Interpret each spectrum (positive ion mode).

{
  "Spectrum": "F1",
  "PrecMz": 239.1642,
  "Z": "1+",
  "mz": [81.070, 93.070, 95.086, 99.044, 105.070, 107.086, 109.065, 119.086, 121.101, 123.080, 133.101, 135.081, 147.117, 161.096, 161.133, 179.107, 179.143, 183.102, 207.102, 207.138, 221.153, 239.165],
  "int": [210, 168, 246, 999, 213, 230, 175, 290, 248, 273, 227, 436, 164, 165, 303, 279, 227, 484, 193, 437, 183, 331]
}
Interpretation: Ion formula C14H23O3+; adduct and structure open. Retention time: 8.4 min.
Fragment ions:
- m/z 239.165 precursor
- m/z 221.153 C14H21O2+ loss of H2O
- m/z 207.138 C13H19O2+ loss of CH4O
- m/z 183.102 C10H15O3+ loss of C4H8
- m/z 179.143 C12H19O+ loss of C2H4O2
- m/z 179.107 C11H15O2+ loss of C3H8O
- m/z 161.133 C12H17+ loss of C2H6O3
- m/z 161.096 C11H13O+ loss of C3H10O2
- m/z 147.117 C11H15+ loss of C3H8O3
- m/z 135.081 C9H11O+
- m/z 123.080 C8H11O+
- m/z 121.101 C9H13+
- m/z 119.086 C9H11+
- m/z 109.065 C7H9O+
- m/z 107.086 C8H11+
- m/z 105.070 C8H9+
- m/z 99.044 C5H7O2+
- m/z 95.086 C7H11+
- m/z 93.070 C7H9+
- m/z 81.070 C6H9+

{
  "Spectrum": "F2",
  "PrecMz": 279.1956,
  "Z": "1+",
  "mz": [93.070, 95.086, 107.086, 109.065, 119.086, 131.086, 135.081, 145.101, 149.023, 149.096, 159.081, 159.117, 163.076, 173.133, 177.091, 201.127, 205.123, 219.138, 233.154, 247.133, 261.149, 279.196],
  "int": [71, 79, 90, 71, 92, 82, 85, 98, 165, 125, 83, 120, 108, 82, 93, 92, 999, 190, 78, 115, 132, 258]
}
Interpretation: Ion formula C17H27O3+; adduct and structure open. Retention time: 8.4 min.
Fragment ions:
- m/z 279.196 precursor
- m/z 233.154 C15H21O2+ loss of C2H6O
- m/z 219.138 C14H19O2+ loss of C3H8O
- m/z 205.123 C13H17O2+ loss of C4H10O
- m/z 201.127 C14H17O+ loss of C3H10O2
- m/z 177.091 C11H13O2+
- m/z 173.133 C13H17+
- m/z 163.076 C10H11O2+
- m/z 159.117 C12H15+
- m/z 149.096 C10H13O+
- m/z 135.081 C9H11O+
- m/z 131.086 C10H11+
- m/z 119.086 C9H11+
- m/z 109.065 C7H9O+
- m/z 107.086 C8H11+
- m/z 95.086 C7H11+
- m/z 93.070 C7H9+

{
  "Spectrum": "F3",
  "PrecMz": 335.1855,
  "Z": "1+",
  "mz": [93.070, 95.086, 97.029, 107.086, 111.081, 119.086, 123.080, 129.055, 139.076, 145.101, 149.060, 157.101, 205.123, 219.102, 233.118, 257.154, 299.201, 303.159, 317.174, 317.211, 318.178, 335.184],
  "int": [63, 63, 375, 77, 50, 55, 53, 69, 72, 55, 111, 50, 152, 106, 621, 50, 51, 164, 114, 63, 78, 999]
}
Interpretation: No confident match or formula. Retention time: 8.6 min.

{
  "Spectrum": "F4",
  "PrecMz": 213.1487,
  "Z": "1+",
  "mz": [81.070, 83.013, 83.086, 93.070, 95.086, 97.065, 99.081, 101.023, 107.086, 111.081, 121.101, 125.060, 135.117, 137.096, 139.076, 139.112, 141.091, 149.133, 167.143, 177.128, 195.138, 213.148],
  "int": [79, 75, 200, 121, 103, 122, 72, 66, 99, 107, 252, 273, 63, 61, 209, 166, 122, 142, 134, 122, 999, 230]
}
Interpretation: Ion formula C12H21O3+; adduct and structure open. Retention time: 8.5 min.
Fragment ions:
- m/z 213.148 precursor
- m/z 195.138 C12H19O2+ loss of H2O
- m/z 177.128 C12H17O+ loss of 2 H2O
- m/z 167.143 C11H19O+ loss of CH2O2
- m/z 149.133 C11H17+ loss of CH2O2 + H2O
- m/z 141.091 C8H13O2+ loss of C4H8O
- m/z 139.112 C9H15O+ loss of C3H6O2
- m/z 139.076 C8H11O2+ loss of C4H10O
- m/z 137.096 C9H13O+ loss of C3H8O2
- m/z 135.117 C10H15+ loss of C2H6O3
- m/z 125.060 C7H9O2+ loss of C5H12O
- m/z 121.101 C9H13+ loss of C3H8O3
- m/z 111.081 C7H11O+
- m/z 107.086 C8H11+
- m/z 101.023 C4H5O3+
- m/z 99.081 C6H11O+
- m/z 97.065 C6H9O+
- m/z 95.086 C7H11+
- m/z 93.070 C7H9+
- m/z 83.086 C6H11+
- m/z 83.013 C4H3O2+
- m/z 81.070 C6H9+

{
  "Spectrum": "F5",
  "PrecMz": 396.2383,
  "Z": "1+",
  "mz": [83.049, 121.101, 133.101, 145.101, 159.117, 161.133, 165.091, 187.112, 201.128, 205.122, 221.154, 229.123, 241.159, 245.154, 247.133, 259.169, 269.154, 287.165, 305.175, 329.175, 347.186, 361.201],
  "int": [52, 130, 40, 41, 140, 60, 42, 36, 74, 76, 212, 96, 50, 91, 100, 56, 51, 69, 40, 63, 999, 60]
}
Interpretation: Likely formula C21H30O6 ([M+NH4]+, ion C21H34NO6+). Retention time: 8.5 min.
Fragment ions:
- m/z 361.201 C21H29O5+ loss of H2O + NH3
- m/z 347.186 C20H27O5+ loss of CH7NO
- m/z 329.175 C20H25O4+ loss of CH9NO2
- m/z 287.165 C18H23O3+
- m/z 269.154 C18H21O2+
- m/z 259.169 C17H23O2+
- m/z 247.133 C15H19O3+
- m/z 245.154 C16H21O2+
- m/z 221.154 C14H21O2+
- m/z 205.122 C13H17O2+
- m/z 201.128 C14H17O+
- m/z 165.091 C10H13O2+
- m/z 161.133 C12H17+
- m/z 159.117 C12H15+
- m/z 121.101 C9H13+
- m/z 83.049 C5H7O+

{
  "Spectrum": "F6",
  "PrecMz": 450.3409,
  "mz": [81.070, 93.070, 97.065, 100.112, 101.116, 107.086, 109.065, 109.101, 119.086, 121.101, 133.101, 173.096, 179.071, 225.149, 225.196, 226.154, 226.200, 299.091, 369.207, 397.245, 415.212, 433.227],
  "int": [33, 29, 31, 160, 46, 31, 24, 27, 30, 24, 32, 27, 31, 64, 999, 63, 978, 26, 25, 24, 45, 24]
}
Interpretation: No confident match or formula. Retention time: 8.4 min.

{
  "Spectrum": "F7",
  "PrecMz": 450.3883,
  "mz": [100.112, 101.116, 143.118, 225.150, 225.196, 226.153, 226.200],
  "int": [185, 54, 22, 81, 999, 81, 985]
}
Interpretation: Unassigned. Retention time: 8.4 min.

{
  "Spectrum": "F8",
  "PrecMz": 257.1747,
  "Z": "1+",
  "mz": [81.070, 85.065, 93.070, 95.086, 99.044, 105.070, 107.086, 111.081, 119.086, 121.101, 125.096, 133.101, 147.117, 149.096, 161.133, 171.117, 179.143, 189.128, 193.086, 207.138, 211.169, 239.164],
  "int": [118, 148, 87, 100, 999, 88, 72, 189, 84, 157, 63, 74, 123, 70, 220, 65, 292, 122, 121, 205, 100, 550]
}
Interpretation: Ion formula C14H25O4+; adduct and structure open. Retention time: 8.4 min.
Fragment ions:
- m/z 239.164 C14H23O3+ loss of H2O
- m/z 211.169 C13H23O2+ loss of CH2O2
- m/z 207.138 C13H19O2+ loss of CH6O2
- m/z 189.128 C13H17O+ loss of CH8O3
- m/z 179.143 C12H19O+ loss of C2H6O3
- m/z 171.117 C13H15+ loss of CH10O4
- m/z 161.133 C12H17+ loss of C2H8O4
- m/z 147.117 C11H15+
- m/z 125.096 C8H13O+
- m/z 121.101 C9H13+
- m/z 119.086 C9H11+
- m/z 111.081 C7H11O+
- m/z 107.086 C8H11+
- m/z 105.070 C8H9+
- m/z 99.044 C5H7O2+
- m/z 95.086 C7H11+
- m/z 93.070 C7H9+
- m/z 85.065 C5H9O+
- m/z 81.070 C6H9+

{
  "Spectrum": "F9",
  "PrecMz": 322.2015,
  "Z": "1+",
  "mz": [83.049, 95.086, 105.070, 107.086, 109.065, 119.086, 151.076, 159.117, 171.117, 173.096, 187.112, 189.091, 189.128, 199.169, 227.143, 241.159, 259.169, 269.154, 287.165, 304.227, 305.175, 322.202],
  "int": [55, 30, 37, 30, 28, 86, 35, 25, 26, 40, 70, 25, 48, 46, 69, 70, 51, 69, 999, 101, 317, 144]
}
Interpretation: Level 3: related to the [M+NH4]+ ion of Psilostachyin B, C=C1C(=O)OC2C1CCC(C)=C1CCC(=O)OC12C, with +C3H6 (+42.0470 Da). Formula C18H24O4, [M+NH4]+. The scaffold is a hypothesis. Retention time: 8.4 min.
Fragment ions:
- m/z 322.202 precursor
- m/z 305.175 C18H25O4+ loss of NH3
- m/z 287.165 C18H23O3+ loss of H2O + NH3
- m/z 269.154 C18H21O2+ loss of 2 H2O + NH3
- m/z 259.169 C17H23O2+ loss of CH5NO2
- m/z 241.159 C17H21O+ loss of CH7NO3
- m/z 227.143 C16H19O+ loss of C2H9NO3
- m/z 189.128 C13H17O+
- m/z 189.091 C12H13O2+
- m/z 187.112 C13H15O+
- m/z 171.117 C13H15+
- m/z 159.117 C12H15+
- m/z 119.086 C9H11+
- m/z 107.086 C8H11+
- m/z 105.070 C8H9+

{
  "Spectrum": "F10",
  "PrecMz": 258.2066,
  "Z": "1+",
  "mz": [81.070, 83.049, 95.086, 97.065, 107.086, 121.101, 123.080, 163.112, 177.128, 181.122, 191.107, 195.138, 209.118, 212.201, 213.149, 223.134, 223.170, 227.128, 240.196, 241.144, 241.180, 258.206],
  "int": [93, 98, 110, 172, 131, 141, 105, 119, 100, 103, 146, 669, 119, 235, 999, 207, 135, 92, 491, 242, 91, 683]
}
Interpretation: Ion formula C14H28NO3+; adduct and structure open. Retention time: 8.6 min.
Fragment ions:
- m/z 258.206 precursor
- m/z 241.180 C14H25O3+ loss of NH3
- m/z 240.196 C14H26NO2+ loss of H2O
- m/z 223.170 C14H23O2+ loss of H2O + NH3
- m/z 213.149 C12H21O3+ loss of C2H7N
- m/z 212.201 C13H26NO+ loss of CH2O2
- m/z 195.138 C12H19O2+ loss of C2H9NO
- m/z 181.122 C11H17O2+ loss of C3H11NO
- m/z 177.128 C12H17O+ loss of C2H11NO2
- m/z 163.112 C11H15O+ loss of C3H13NO2
- m/z 123.080 C8H11O+
- m/z 121.101 C9H13+
- m/z 107.086 C8H11+
- m/z 97.065 C6H9O+
- m/z 95.086 C7H11+
- m/z 83.049 C5H7O+
- m/z 81.070 C6H9+

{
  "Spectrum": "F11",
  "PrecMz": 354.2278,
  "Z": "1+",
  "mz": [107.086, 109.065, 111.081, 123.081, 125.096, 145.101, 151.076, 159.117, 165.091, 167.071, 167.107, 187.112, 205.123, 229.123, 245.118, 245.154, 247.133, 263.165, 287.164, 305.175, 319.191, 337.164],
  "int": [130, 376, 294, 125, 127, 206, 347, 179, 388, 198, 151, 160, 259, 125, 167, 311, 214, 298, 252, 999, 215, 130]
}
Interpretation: Likely formula C19H28O5 ([M+NH4]+, ion C19H32NO5+). Retention time: 8.5 min.
Fragment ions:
- m/z 319.191 C19H27O4+ loss of H2O + NH3
- m/z 305.175 C18H25O4+ loss of CH7NO
- m/z 287.164 C18H23O3+ loss of CH9NO2
- m/z 263.165 C16H23O3+ loss of C3H9NO2
- m/z 245.154 C16H21O2+
- m/z 205.123 C13H17O2+
- m/z 187.112 C13H15O+
- m/z 167.107 C10H15O2+
- m/z 167.071 C9H11O3+
- m/z 165.091 C10H13O2+
- m/z 159.117 C12H15+
- m/z 151.076 C9H11O2+
- m/z 125.096 C8H13O+
- m/z 123.081 C8H11O+
- m/z 111.081 C7H11O+
- m/z 109.065 C7H9O+
- m/z 107.086 C8H11+

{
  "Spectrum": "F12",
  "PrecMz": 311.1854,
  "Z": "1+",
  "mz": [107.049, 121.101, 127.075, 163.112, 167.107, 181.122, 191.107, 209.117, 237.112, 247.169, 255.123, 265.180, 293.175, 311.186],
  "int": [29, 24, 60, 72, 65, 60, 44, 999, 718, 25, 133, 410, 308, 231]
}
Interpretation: Ion formula C17H27O5+; adduct and structure open. Retention time: 8.4 min.
Fragment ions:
- m/z 311.186 precursor
- m/z 293.175 C17H25O4+ loss of H2O
- m/z 265.180 C16H25O3+ loss of CH2O2
- m/z 255.123 C13H19O5+ loss of C4H8
- m/z 237.112 C13H17O4+ loss of C4H10O
- m/z 209.117 C12H17O3+
- m/z 191.107 C12H15O2+
- m/z 181.122 C11H17O2+
- m/z 167.107 C10H15O2+
- m/z 163.112 C11H15O+
- m/z 127.075 C7H11O2+

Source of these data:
Source given for the study: Ocean Environmental Samples
Instrument: Q Exactive
Method: Q Exactive LC-MS
Study: 220420 PlumesBlooms EnvMetabOrbi
Tags: Ocean
MassIVE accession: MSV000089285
